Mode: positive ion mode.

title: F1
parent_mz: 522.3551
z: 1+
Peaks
mz 60.081 intens 15 C3H10N+
mz 71.073 intens 6
mz 86.096 intens 52 C5H12N+
mz 98.984 intens 4 H4O4P+
mz 104.107 intens 85 C5H14NO+
mz 125.000 intens 29 C2H6O4P+
mz 184.073 intens 100 C5H15NO4P+
mz 504.344 intens 8 C26H51NO6P+ (loss of H2O)
mz 522.355 intens 32 C26H53NO7P+ (precursor)
//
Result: LPC 18:1, C26H52NO7P, [M+H]+; lysophosphatidylcholine by its class-specific fragments. tR 459 s.

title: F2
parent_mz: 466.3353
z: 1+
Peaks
mz 57.034 intens 24 C3H5O+
mz 61.029 intens 10 C2H5O2+
mz 67.054 intens 10 C5H7+
mz 69.070 intens 17 C5H9+
mz 75.026 intens 100 C3H7S+
mz 75.044 intens 49 C3H7O2+
mz 81.070 intens 13 C6H9+
mz 85.028 intens 13 C4H5O2+
mz 86.096 intens 19 C5H12N+
mz 92.053 intens 17 C3H10NS+
mz 93.070 intens 12 C7H9+
mz 104.107 intens 22 C5H14NO+
mz 107.086 intens 9 C8H11+
mz 119.086 intens 10 C9H11+
mz 125.000 intens 11
mz 133.101 intens 12 C10H13+
mz 184.074 intens 12
mz 287.258 intens 15 C17H35O3+
mz 339.270 intens 10 C21H39OS+
mz 430.314 intens 80 C27H44NOS+ (loss of 2 H2O)
mz 448.323 intens 16 C27H46NO2S+ (loss of H2O)
mz 466.330 intens 18 C27H48NO3S+ (precursor)
//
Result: C27H48NO3S+; most likely C27H47NO3S as [M+H]+. No structure assigned. (p = 0.94). tR 459 s.
Structure candidates for C27H47NO3S [M+H]+, most likely first: CSCCNC(=O)CCC(C)C1CCC2C3CCC4CC(O)CCC4(C)C3CC(O)C12C (36%); CSCCNC(=O)CCC(C)C1CCC2C3C(O)CC4CC(O)CCC4(C)C3CCC12C (28%); something else (36%)

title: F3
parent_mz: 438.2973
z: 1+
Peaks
mz 55.054 intens 12
mz 56.050 intens 7
mz 57.070 intens 6
mz 58.065 intens 9
mz 67.054 intens 6
mz 69.070 intens 11
mz 70.065 intens 5
mz 83.085 intens 7 C6H11+
mz 84.081 intens 30 C5H10N+
mz 95.086 intens 5 C7H11+
mz 98.984 intens 8 H4O4P+
mz 155.010 intens 8 C3H8O5P+
mz 266.284 intens 100 C18H36N+
mz 284.294 intens 43 C18H38NO+
mz 364.259 intens 6
mz 420.287 intens 30 C21H43NO5P+ (loss of H2O)
mz 438.298 intens 62 C21H45NO6P+ (precursor)
//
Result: C21H44NO6P, [M+H]+: LPE O-16:1 or an isomer (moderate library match). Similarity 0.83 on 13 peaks. tR 460 s.

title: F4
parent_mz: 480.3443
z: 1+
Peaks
mz 60.081 intens 20 C3H10N+
mz 71.073 intens 14
mz 86.096 intens 92 C5H12N+
mz 98.984 intens 9 H4O4P+
mz 104.107 intens 100 C5H14NO+
mz 125.000 intens 64 C2H6O4P+
mz 181.026 intens 14 C5H10O5P+
mz 184.073 intens 41 C5H15NO4P+
mz 240.099 intens 8 C8H19NO5P+
mz 480.345 intens 92 C24H51NO6P+ (precursor)
//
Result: Composition C24H51NO6P+; not identified further. (p = 1.00). tR 460 s.

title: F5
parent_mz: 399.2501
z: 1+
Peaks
mz 55.054 intens 38 C4H7+
mz 57.070 intens 100 C4H9+ (piece *CCCC)
mz 59.049 intens 8 C3H7O+
mz 71.085 intens 4 C5H11+
mz 83.085 intens 21 C6H11+
mz 98.984 intens 17 H4O4P+
mz 101.096 intens 40 C6H13O+ (piece *CCOCCCC)
mz 119.086 intens 6 C9H11+
mz 129.055 intens 4 C6H9O3+
mz 143.010 intens 10 C2H8O5P+
mz 199.073 intens 87 C6H16O5P+
mz 299.161 intens 46 C12H28O6P+ (piece *OP(=O)(OCCOCCCC)OCCOCCCC)
mz 399.251 intens 12 C18H40O7P+ (precursor)
//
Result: C18H39O7P, seen as [M+H]+; assigned to Tri(butoxyethyl)phosphate, CCCCOCCOP(=O)(OCCOCCCC)OCCOCCCC. (p = 0.97). tR 452 s.
Structure candidates for C18H39O7P [M+H]+, most likely first: Tri(butoxyethyl)phosphate, CCCCOCCOP(=O)(OCCOCCCC)OCCOCCCC (97%); something else (3%)

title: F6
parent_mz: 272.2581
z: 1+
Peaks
mz 57.070 intens 16 C4H9+
mz 62.060 intens 100 C2H8NO+
mz 71.086 intens 10 C5H11+
mz 95.085 intens 6 C7H11+
mz 254.248 intens 5 C16H32NO+ (loss of H2O)
mz 255.231 intens 12
mz 272.259 intens 20 C16H34NO2+ (precursor)
//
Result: C16H33NO2, seen as [M+H]+. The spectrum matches Myristoyl Ethanolamide, CCCCCCCCCCCCCC(=O)NCCO (MSI level 2). Branching and double-bond position are not determined by this spectrum. tR 456 s.

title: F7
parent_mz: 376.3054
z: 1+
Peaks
mz 55.054 intens 23 C4H7+
mz 67.054 intens 71 C5H7+
mz 69.070 intens 22 C5H9+
mz 71.049 intens 33 C4H7O+
mz 71.085 intens 14 C5H11+
mz 79.054 intens 28 C6H7+
mz 81.070 intens 52 C6H9+
mz 83.085 intens 19 C6H11+
mz 93.070 intens 40 C7H9+
mz 95.085 intens 32 C7H11+
mz 97.101 intens 20 C7H13+
mz 107.086 intens 29 C8H11+
mz 109.101 intens 42 C8H13+
mz 121.101 intens 41 C9H13+
mz 125.096 intens 16 C8H13O+
mz 135.117 intens 41 C10H15+
mz 173.118 intens 41 C9H17O3+
mz 187.133 intens 37 C10H19O3+
mz 203.128 intens 16 C10H19O4+
mz 277.217 intens 100 C18H29O2+ (loss of C2H13NO3)
mz 309.242 intens 80 C19H33O3+ (loss of CH9NO2)
mz 341.268 intens 17 C20H37O4+ (loss of H2O + NH3)
//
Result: C20H42NO5+; most likely C20H38O5 as [M+NH4]+. No structure assigned. (p = 0.95). tR 453 s.

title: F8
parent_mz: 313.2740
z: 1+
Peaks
mz 55.055 intens 78 C4H7+
mz 57.070 intens 30 C4H9+
mz 67.054 intens 70 C5H7+
mz 69.070 intens 99 C5H9+
mz 79.054 intens 25 C6H7+
mz 81.070 intens 100 C6H9+
mz 83.085 intens 62 C6H11+
mz 91.063 intens 30
mz 93.070 intens 37 C7H9+
mz 95.085 intens 96 C7H11+
mz 97.065 intens 18 C6H9O+
mz 97.101 intens 52 C7H13+
mz 107.086 intens 27 C8H11+
mz 109.101 intens 45 C8H13+
mz 111.116 intens 26 C8H15+
mz 119.086 intens 22 C9H11+
mz 121.101 intens 38 C9H13+
mz 133.101 intens 19 C10H13+
mz 135.117 intens 23 C10H15+
mz 149.132 intens 25 C11H17+
mz 245.225 intens 34
mz 263.237 intens 32 C18H31O+ (loss of CH6O2)
//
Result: Composition C19H37O3+; not identified further. (p = 1.00). tR 457 s.

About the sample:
Source: Mus musculus
Acquired on: Q Exactive
Material: feces
Genotype: Baat knockout
Extract: 70% methanol
Project: BAAT knockout mouse metabolome
